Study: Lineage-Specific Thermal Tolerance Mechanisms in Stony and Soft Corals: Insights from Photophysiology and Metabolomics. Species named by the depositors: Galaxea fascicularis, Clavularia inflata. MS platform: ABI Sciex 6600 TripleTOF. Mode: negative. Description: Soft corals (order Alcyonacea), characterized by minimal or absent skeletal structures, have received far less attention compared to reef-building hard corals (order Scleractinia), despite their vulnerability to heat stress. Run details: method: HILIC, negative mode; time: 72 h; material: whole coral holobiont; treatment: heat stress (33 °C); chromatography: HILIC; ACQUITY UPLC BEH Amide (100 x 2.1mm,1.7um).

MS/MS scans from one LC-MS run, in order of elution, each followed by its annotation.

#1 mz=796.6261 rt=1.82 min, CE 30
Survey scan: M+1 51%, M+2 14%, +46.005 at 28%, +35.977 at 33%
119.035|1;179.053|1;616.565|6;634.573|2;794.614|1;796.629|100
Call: Likely formula C46H87NO9 ([M-H]-, ion C46H86NO9-). Class: Sphingolipids.
Peak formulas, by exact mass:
  m/z 119.035 C4H7O4-
  m/z 616.565 C40H74NO3-
  m/z 634.573 C40H76NO4-
  m/z 796.629 C46H86NO9- (precursor)

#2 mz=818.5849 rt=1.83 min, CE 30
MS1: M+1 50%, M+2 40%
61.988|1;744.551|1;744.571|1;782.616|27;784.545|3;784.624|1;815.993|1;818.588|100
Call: [M+Cl]- of HexCer 39:2;O3, C45H85NO9. This ion alone may not settle the call.
Peak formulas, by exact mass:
  m/z 782.616 C45H84NO9- (HCl lost)
  m/z 784.545 C44H79ClNO8- (CH6O lost)
  m/z 818.588 C45H85ClNO9- (precursor)

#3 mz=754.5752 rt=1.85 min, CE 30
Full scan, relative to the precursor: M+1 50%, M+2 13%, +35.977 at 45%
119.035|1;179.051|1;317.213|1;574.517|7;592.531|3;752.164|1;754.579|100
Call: Likely formula C43H81NO9 ([M-H]-, ion C43H80NO9-). Class: Sphingolipids.
Peak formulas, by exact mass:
  m/z 119.035 C4H7O4-
  m/z 179.051 C13H7O-
  m/z 317.213 C20H29O3-
  m/z 574.517 C37H68NO3-
  m/z 592.531 C37H70NO4-
  m/z 754.579 C43H80NO9- (precursor)

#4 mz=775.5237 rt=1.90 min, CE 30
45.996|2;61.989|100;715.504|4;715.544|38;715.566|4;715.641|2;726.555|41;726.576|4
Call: Not annotated.

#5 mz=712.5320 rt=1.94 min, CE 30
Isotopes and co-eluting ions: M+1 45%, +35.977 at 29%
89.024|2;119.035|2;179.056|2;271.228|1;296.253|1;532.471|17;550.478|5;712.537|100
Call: Composition C40H74NO9-; not identified further. Class: Sphingolipids.
Peak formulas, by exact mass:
  m/z 89.024 C3H5O3-
  m/z 119.035 C4H7O4-
  m/z 179.056 C6H11O6-
  m/z 532.471 C34H62NO3-
  m/z 550.478 C34H64NO4-
  m/z 712.537 C40H74NO9- (precursor)

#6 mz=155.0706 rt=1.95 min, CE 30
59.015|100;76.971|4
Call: Composition C8H11O3-; not identified further.
Peak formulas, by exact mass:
  m/z 59.015 C2H3O2- (C6H8O lost)

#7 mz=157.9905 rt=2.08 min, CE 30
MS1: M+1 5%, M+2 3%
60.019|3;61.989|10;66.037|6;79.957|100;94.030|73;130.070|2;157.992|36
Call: Composition C5H4NO3S-; not identified further.
Peak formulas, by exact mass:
  m/z 94.030 C5H4NO- (O2S lost)
  m/z 157.992 C5H4NO3S- (precursor)

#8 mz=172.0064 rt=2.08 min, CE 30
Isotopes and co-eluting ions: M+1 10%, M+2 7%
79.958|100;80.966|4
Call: Likely formula C6H7NO3S ([M-H]-, ion C6H6NO3S-).
Peak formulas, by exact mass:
  m/z 80.966 HO3S- (C6H5N lost)
Ranked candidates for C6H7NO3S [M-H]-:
  Metanilic acid, Nc1cccc(S(=O)(=O)O)c1 (0.31)
  Sulfanilic acid, Nc1ccc(S(=O)(=O)O)cc1 (0.17)
  Aniline-2-sulfonic acid, Nc1ccccc1S(=O)(=O)O (0.11)
  7-azabicyclo[2.2.1]hepta-2,5-diene-2-sulfonic acid, O=S(=O)(O)C1=CC2C=CC1N2 (0.03)
  not listed (0.38)

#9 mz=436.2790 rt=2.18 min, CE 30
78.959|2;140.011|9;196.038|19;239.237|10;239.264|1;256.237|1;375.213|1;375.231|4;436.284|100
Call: Composition C21H43NO6P-; not identified further. Class: Glycerophospholipids.
Peak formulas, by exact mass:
  m/z 78.959 O3P-
  m/z 140.011 C2H7NO4P-
  m/z 196.038 C5H11NO5P-
  m/z 239.237 C16H31O-
  m/z 375.231 C19H36O5P- (C2H7NO lost)
  m/z 436.284 C21H43NO6P- (precursor)

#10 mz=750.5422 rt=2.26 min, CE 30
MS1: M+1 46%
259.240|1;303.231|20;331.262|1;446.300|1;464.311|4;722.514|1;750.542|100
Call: Likely formula C43H78NO7P ([M-H]-, ion C43H77NO7P-). Class: Glycerophospholipids.
Peak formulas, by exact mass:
  m/z 303.231 C20H31O2-
  m/z 331.262 C22H35O2-
  m/z 464.311 C23H47NO6P-
  m/z 722.514 C41H73NO7P- (C2H4 lost)
  m/z 750.542 C43H77NO7P- (precursor)

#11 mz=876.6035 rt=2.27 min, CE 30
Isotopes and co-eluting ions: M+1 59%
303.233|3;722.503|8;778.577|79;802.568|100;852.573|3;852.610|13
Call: Composition C48H88NNaO9P-; not identified further. This ion alone may not settle the call.

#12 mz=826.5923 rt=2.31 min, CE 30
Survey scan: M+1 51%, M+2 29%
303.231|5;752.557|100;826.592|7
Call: Composition C46H85NO9P-; not identified further.
Peak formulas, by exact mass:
  m/z 303.231 C20H31O2-
  m/z 752.557 C43H79NO7P- (C3H6O2 lost)
  m/z 826.592 C46H85NO9P- (precursor)
